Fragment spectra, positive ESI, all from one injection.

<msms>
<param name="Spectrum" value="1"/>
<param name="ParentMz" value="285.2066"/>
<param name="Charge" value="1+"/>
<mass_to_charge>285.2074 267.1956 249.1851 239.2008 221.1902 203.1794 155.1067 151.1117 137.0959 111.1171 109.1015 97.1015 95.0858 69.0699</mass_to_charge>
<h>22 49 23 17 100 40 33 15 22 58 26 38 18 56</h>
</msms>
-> The ion is C16H29O4+. Confidence 0.99. tR 389 s.
Assigned peaks: 285.2074 C16H29O4+ (precursor); 267.1956 C16H27O3+ (H2O lost); 249.1851 C16H25O2+ (2 H2O lost); 239.2008 C15H27O2+ (CH2O2 lost); 221.1902 C15H25O+ (CH2O2 + H2O lost); 203.1794 C15H23+ (CH6O4 lost); 155.1067 C9H15O2+ (C7H14O2 lost); 151.1117 C10H15O+ (C6H14O3 lost); 137.0959 C9H13O+ (C7H16O3 lost); 111.1171 C8H15+ (C8H14O4 lost); 109.1015 C8H13+ (C8H16O4 lost); 97.1015 C7H13+ (C9H16O4 lost); 95.0858 C7H11+ (C9H18O4 lost); 69.0699 C5H9+

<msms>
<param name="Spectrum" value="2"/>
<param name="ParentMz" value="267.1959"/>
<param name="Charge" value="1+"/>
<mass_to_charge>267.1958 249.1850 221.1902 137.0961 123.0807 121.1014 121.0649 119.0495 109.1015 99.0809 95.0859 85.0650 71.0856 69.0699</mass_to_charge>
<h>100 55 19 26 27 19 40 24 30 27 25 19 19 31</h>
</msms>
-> The ion is C16H27O3+. Confidence 1.00. tR 390 s.
Assigned peaks: 267.1958 C16H27O3+ (precursor); 249.1850 C16H25O2+ (H2O lost); 221.1902 C15H25O+ (CH2O2 lost); 137.0961 C9H13O+ (C7H14O2 lost); 123.0807 C8H11O+ (C8H16O2 lost); 121.1014 C9H13+ (C7H14O3 lost); 121.0649 C8H9O+ (C8H18O2 lost); 119.0495 C8H7O+ (C8H20O2 lost); 109.1015 C8H13+ (C8H14O3 lost); 99.0809 C6H11O+ (C10H16O2 lost); 95.0859 C7H11+ (C9H16O3 lost); 85.0650 C5H9O+ (C11H18O2 lost); 71.0856 C5H11+ (C11H16O3 lost); 69.0699 C5H9+ (C11H18O3 lost)

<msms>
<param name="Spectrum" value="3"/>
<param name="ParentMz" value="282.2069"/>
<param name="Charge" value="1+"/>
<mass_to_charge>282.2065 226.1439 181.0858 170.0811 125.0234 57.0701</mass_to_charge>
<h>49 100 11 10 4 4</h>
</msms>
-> Ion C16H28NO3+, likely [M+H]+ of C16H27NO3; structure open. Confidence 0.97. tR 392 s.
Assigned peaks: 282.2065 C16H28NO3+ (precursor); 226.1439 C12H20NO3+ (C4H8 lost); 181.0858 C10H13O3+ (C6H15N lost); 170.0811 C8H12NO3+ (C8H16 lost); 125.0234 C6H5O3+ (C10H23N lost); 57.0701 C4H9+

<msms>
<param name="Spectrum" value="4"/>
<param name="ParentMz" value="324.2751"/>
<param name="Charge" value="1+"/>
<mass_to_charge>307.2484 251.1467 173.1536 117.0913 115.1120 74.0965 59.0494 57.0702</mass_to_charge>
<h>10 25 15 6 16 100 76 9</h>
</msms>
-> The ion is C16H38NO5+. Likely class: Organooxygen compounds. Confidence 0.98. tR 398 s.
Assigned peaks: 307.2484 C16H35O5+ (NH3 lost); 173.1536 C10H21O2+ (C6H17NO3 lost); 117.0913 C6H13O2+; 115.1120 C7H15O+; 59.0494 C3H7O+; 57.0702 C4H9+

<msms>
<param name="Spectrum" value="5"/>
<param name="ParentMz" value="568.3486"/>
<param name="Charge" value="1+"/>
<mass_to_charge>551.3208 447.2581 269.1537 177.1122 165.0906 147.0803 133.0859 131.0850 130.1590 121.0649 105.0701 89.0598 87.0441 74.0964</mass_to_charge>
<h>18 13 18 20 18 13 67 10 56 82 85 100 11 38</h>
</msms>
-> The ion is C30H50NO9+. Confidence 0.92. tR 417 s.
Assigned peaks: 551.3208 C30H47O9+ (NH3 lost); 447.2581 C22H39O9+ (C8H11N lost); 269.1537 C18H21O2+; 177.1122 C8H17O4+; 165.0906 C10H13O2+; 147.0803 C10H11O+; 133.0859 C6H13O3+; 131.0850 C10H11+; 121.0649 C8H9O+; 105.0701 C8H9+; 89.0598 C4H9O2+; 87.0441 C4H7O2+

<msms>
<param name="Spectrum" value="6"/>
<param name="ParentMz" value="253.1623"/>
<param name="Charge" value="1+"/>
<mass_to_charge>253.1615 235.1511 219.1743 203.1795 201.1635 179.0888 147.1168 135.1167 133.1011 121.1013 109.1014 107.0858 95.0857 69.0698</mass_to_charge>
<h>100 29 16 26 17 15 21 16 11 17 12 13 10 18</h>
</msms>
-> Best ion formula, uncertain: C15H25OS+. Confidence 0.80. tR 419 s.
Assigned peaks: 253.1615 C15H25OS+ (precursor); 235.1511 C15H23S+ (H2O lost); 219.1743 C15H23O+ (H2S lost); 203.1795 C15H23+ (H2OS lost); 201.1635 C15H21+ (H4OS lost); 179.0888 C11H15S+ (C4H10O lost); 147.1168 C11H15+ (C4H10OS lost); 135.1167 C10H15+ (C5H10OS lost); 133.1011 C10H13+ (C5H12OS lost); 121.1013 C9H13+ (C6H12OS lost); 109.1014 C8H13+ (C7H12OS lost); 107.0858 C8H11+ (C7H14OS lost); 95.0857 C7H11+ (C8H14OS lost); 69.0698 C5H9+ (C10H16OS lost)

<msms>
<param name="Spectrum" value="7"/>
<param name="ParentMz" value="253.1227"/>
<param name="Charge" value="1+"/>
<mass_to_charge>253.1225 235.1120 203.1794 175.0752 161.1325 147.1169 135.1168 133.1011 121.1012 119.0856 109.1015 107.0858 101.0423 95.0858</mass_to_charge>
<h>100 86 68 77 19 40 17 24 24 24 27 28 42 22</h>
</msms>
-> Ion C17H17O2+, likely [M+H]+ of C17H16O2; structure open. Confidence 0.96. tR 428 s.
Assigned peaks: 253.1225 C17H17O2+ (precursor); 235.1120 C17H15O+ (H2O lost); 175.0752 C11H11O2+ (C6H6 lost); 133.1011 C10H13+ (C7H4O2 lost); 121.1012 C9H13+ (C8H4O2 lost); 119.0856 C9H11+ (C8H6O2 lost); 107.0858 C8H11+ (C9H6O2 lost); 95.0858 C7H11+ (C10H6O2 lost)

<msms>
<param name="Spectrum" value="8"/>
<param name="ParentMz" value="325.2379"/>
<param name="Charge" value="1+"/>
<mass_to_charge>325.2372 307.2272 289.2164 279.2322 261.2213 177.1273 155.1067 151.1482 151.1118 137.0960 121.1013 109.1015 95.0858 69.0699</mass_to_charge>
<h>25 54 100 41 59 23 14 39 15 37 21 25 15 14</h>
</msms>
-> The ion is C19H33O4+. Confidence 0.98. tR 445 s.
Assigned peaks: 325.2372 C19H33O4+ (precursor); 307.2272 C19H31O3+ (H2O lost); 289.2164 C19H29O2+ (2 H2O lost); 279.2322 C18H31O2+ (CH2O2 lost); 261.2213 C18H29O+ (CH2O2 + H2O lost); 177.1273 C12H17O+ (C7H16O3 lost); 155.1067 C9H15O2+ (C10H18O2 lost); 151.1482 C11H19+ (C8H14O4 lost); 151.1118 C10H15O+ (C9H18O3 lost); 137.0960 C9H13O+ (C10H20O3 lost); 121.1013 C9H13+; 109.1015 C8H13+; 95.0858 C7H11+; 69.0699 C5H9+

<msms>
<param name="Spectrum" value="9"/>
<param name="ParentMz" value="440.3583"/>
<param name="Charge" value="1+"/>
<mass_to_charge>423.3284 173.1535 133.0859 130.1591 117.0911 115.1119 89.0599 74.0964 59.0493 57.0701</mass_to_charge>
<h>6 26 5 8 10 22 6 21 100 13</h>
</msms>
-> The ion is C22H50NO7+. Confidence 0.97. tR 463 s.
Assigned peaks: 173.1535 C10H21O2+; 133.0859 C6H13O3+; 117.0911 C6H13O2+; 115.1119 C7H15O+; 89.0599 C4H9O2+; 59.0493 C3H7O+; 57.0701 C4H9+

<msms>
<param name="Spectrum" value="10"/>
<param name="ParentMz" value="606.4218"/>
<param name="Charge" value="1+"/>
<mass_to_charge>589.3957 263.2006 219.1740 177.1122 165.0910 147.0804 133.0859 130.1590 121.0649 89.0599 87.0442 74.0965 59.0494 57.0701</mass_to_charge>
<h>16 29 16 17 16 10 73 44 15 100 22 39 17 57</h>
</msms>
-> The ion is C31H60NO10+. Confidence 1.00. tR 473 s.
Assigned peaks: 589.3957 C31H57O10+ (NH3 lost); 263.2006 C17H27O2+; 219.1740 C15H23O+; 177.1122 C8H17O4+; 165.0910 C10H13O2+; 147.0804 C10H11O+; 133.0859 C6H13O3+; 121.0649 C8H9O+; 89.0599 C4H9O2+; 87.0442 C4H7O2+; 59.0494 C3H7O+; 57.0701 C4H9+

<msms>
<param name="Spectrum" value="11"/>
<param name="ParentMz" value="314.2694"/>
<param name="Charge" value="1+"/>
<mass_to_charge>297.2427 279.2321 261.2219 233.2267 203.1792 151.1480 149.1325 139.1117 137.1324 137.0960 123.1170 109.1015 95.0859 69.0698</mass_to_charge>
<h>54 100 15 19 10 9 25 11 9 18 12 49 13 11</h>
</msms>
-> The ion is C18H36NO3+. Confidence 1.00. tR 476 s.
Assigned peaks: 297.2427 C18H33O3+ (NH3 lost); 279.2321 C18H31O2+ (H2O + NH3 lost); 261.2219 C18H29O+ (2 H2O + NH3 lost); 233.2267 C17H29+ (CH7NO3 lost); 203.1792 C15H23+ (C3H13NO3 lost); 151.1480 C11H19+ (C7H17NO3 lost); 149.1325 C11H17+ (C7H19NO3 lost); 139.1117 C9H15O+ (C9H21NO2 lost); 137.1324 C10H17+ (C8H19NO3 lost); 137.0960 C9H13O+ (C9H23NO2 lost); 123.1170 C9H15+ (C9H21NO3 lost); 109.1015 C8H13+; 95.0859 C7H11+; 69.0698 C5H9+

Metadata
Organism listed for the study: Cyanobacteria
MS platform: Q Exactive
Study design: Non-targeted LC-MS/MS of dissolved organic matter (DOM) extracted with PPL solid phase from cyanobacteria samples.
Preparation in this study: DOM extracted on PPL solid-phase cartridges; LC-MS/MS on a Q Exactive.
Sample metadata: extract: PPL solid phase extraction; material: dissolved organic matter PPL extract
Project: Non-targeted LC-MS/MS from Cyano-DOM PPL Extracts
